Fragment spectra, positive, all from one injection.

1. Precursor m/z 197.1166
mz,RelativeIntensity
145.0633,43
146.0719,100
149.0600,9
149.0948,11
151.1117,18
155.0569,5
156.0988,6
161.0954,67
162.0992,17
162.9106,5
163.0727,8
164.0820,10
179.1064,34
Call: C11H17O3+; most likely C11H16O3 as [M+H]+. No structure assigned. Elutes at 235 s.
Fragment ions: 145.0633 = C10H9O+ (loss of CH8O2) | 146.0719 = C10H10O+• | 149.0600 = C9H9O2+ (loss of C2H8O) | 149.0948 = C10H13O+ (loss of CH4O2) | 151.1117 = C10H15O+ (loss of CH2O2) | 161.0954 = C11H13O+ (loss of 2 H2O) | 179.1064 = C11H15O2+ (loss of H2O)

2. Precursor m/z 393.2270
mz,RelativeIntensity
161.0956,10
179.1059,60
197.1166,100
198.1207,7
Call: Composition C22H33O6+; not identified further. Elutes at 236 s.
Fragment ions: 161.0956 = C11H13O+ | 179.1059 = C11H15O2+ | 197.1166 = C11H17O3+

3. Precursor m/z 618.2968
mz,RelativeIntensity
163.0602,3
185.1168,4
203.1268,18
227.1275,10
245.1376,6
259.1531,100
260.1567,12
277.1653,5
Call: C25H48NO16+; most likely C25H44O16 as [M+NH4]+. No structure assigned. Likely class: Glycerolipids. Elutes at 240 s.
Structure candidates for C25H44O16 [M+NH4]+, most likely first: COC(=O)CCCCCCCC(=O)OCC(COC1OC(CO)C(O)C(O)C1O)OC1OC(CO)C(O)C(O)C1O (in silico) (9%) | COC(=O)CCCCCCCC(=O)OCC(O)COC1OC(COC2OC(CO)C(O)C(O)C2O)C(O)C(O)C1O (in silico) (3%) | none of these (88%)
Fragment ions: 185.1168 = C10H17O3+ | 203.1268 = C10H19O4+ | 227.1275 = C12H19O4+ | 245.1376 = C12H21O5+ | 259.1531 = C13H23O5+

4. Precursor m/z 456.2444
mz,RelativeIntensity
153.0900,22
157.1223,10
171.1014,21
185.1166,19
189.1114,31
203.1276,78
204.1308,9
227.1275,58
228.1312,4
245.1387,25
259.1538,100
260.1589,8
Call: C19H38NO11+; most likely C19H34O11 as [M+NH4]+. No structure assigned. Elutes at 269 s.
Fragment ions: 153.0900 = C9H13O2+ | 157.1223 = C9H17O2+ | 171.1014 = C9H15O3+ | 185.1166 = C10H17O3+ | 189.1114 = C9H17O4+ | 203.1276 = C10H19O4+ | 227.1275 = C12H19O4+ | 245.1387 = C12H21O5+ | 259.1538 = C13H23O5+

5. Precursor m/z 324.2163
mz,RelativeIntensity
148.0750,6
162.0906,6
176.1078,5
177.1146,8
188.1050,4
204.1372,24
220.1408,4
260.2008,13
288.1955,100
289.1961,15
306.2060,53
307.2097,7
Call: C18H30NO4+; most likely C18H29NO4 as [M+H]+. No structure assigned. Elutes at 275 s.
Fragment ions: 148.0750 = C9H10NO+ | 162.0906 = C10H12NO+ | 204.1372 = C13H18NO+ | 260.2008 = C17H26NO+ (loss of CH2O2 + H2O) | 288.1955 = C18H26NO2+ (loss of 2 H2O) | 306.2060 = C18H28NO3+ (loss of H2O)

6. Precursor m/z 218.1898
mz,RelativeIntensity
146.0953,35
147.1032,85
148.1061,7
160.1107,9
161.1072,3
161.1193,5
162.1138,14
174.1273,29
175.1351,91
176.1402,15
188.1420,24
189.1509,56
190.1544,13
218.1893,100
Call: C15H24N+; most likely C15H23N as [M+H]+. No structure assigned. Elutes at 302 s.
Fragment ions: 146.0953 = C10H12N+ (loss of C5H12) | 147.1032 = C10H13N+• | 160.1107 = C11H14N+ (loss of C4H10) | 174.1273 = C12H16N+ (loss of C3H8) | 175.1351 = C12H17N+• | 188.1420 = C13H18N+ (loss of C2H6) | 189.1509 = C13H19N+• | 218.1893 = C15H24N+ (precursor)

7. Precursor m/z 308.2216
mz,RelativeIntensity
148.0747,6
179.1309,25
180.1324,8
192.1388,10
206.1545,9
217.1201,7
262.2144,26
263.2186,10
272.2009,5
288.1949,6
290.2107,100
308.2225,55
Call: C18H30NO3+; most likely C18H29NO3 as [M+H]+. No structure assigned. Elutes at 309 s.
Fragment ions: 148.0747 = C9H10NO+ | 262.2144 = C17H28NO+ (loss of CH2O2) | 272.2009 = C18H26NO+ (loss of 2 H2O) | 290.2107 = C18H28NO2+ (loss of H2O) | 308.2225 = C18H30NO3+ (precursor)

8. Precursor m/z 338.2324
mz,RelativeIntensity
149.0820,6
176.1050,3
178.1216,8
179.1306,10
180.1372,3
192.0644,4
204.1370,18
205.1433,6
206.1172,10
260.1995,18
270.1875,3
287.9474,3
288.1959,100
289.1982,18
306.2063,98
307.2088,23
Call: C19H32NO4+; most likely C19H31NO4 as [M+H]+. No structure assigned. Elutes at 316 s.
Structure candidates for C19H31NO4 [M+H]+, most likely first: CCCCCC(O)C=Cc1ocnc1CCCCCCC(=O)OC (24%) | none of these (76%)
Fragment ions: 178.1216 = C11H16NO+ | 179.1306 = C11H17NO+• | 204.1370 = C13H18NO+ | 206.1172 = C12H16NO2+ | 260.1995 = C17H26NO+ (loss of C2H6O3) | 288.1959 = C18H26NO2+ (loss of CH6O2) | 306.2063 = C18H28NO3+ (loss of CH4O)

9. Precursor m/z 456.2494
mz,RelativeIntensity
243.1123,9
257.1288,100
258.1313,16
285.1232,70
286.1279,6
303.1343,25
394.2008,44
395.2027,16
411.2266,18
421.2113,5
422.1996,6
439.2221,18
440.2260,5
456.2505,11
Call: Composition C25H34N3O5+; not identified further. Elutes at 326 s.
Fragment ions: 243.1123 = C14H15N2O2+ | 257.1288 = C15H17N2O2+ | 285.1232 = C16H17N2O3+ | 303.1343 = C16H19N2O4+ | 394.2008 = C24H28NO4+ (loss of CH6N2O) | 411.2266 = C24H31N2O4+ (loss of CH3NO) | 421.2113 = C25H29N2O4+ (loss of H2O + NH3) | 439.2221 = C25H31N2O5+ (loss of NH3) | 456.2505 = C25H34N3O5+ (precursor)

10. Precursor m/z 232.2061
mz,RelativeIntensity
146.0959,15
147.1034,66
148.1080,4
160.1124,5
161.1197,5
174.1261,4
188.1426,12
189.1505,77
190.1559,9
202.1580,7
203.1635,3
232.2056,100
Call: C16H26N+; most likely C16H25N as [M+H]+. No structure assigned. Elutes at 352 s.
Fragment ions: 146.0959 = C10H12N+ (loss of C6H14) | 147.1034 = C10H13N+• | 160.1124 = C11H14N+ (loss of C5H12) | 188.1426 = C13H18N+ (loss of C3H8) | 189.1505 = C13H19N+• | 202.1580 = C14H20N+ (loss of C2H6) | 232.2056 = C16H26N+ (precursor)

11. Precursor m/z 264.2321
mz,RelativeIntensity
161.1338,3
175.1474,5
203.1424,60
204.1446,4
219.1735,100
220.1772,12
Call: Composition C17H30NO+; not identified further. Elutes at 357 s.
Fragment ions: 175.1474 = C13H19+ (loss of C4H11NO) | 219.1735 = C15H23O+ (loss of C2H7N)

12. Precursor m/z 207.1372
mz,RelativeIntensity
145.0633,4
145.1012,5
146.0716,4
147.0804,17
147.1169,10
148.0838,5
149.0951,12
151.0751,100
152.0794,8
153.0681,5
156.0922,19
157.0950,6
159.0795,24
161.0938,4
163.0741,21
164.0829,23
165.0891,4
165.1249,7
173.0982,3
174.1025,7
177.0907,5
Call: C13H19O2+; most likely C13H18O2 as [M+H]+. No structure assigned. Elutes at 375 s.
Fragment ions: 145.0633 = C10H9O+ (loss of C3H10O) | 145.1012 = C11H13+ (loss of C2H6O2) | 147.0804 = C10H11O+ (loss of C3H8O) | 147.1169 = C11H15+ (loss of C2H4O2) | 149.0951 = C10H13O+ (loss of C3H6O) | 151.0751 = C9H11O2+ (loss of C4H8) | 156.0922 = C12H12+• | 159.0795 = C11H11O+ (loss of C2H8O) | 163.0741 = C10H11O2+ (loss of C3H8) | 164.0829 = C10H12O2+• | 177.0907 = C11H13O2+ (loss of C2H6)

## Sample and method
Source: Synechococcus sp.
Mass spectrometer: maXis
Preparation in this study: Seawater DOM extracted on PPL cartridges, mixed with Synechococcus extract at set ratios, dried, redissolved in 200 uL 50% methanol; C18 UHPLC, water/acetonitrile 0.1% formic acid gradient, positive mode DDA on maXis.
Study design: Interlaboratory ring trial of non-targeted LC-MS/MS of dissolved organic matter (DOM) from seawater and a cyanobacterial (algal) extract. Samples were mixed in predefined proportions and spiked with standards, then analysed in many laboratories to test comparability of data.
Method: positive mode, MS2, maXis
Material: algae extract only (Synechococcus)
Extract: PPL solid phase extract in 50% methanol
Title: DOM LCMS Interlab Ring Trial - Lab 10
MassIVE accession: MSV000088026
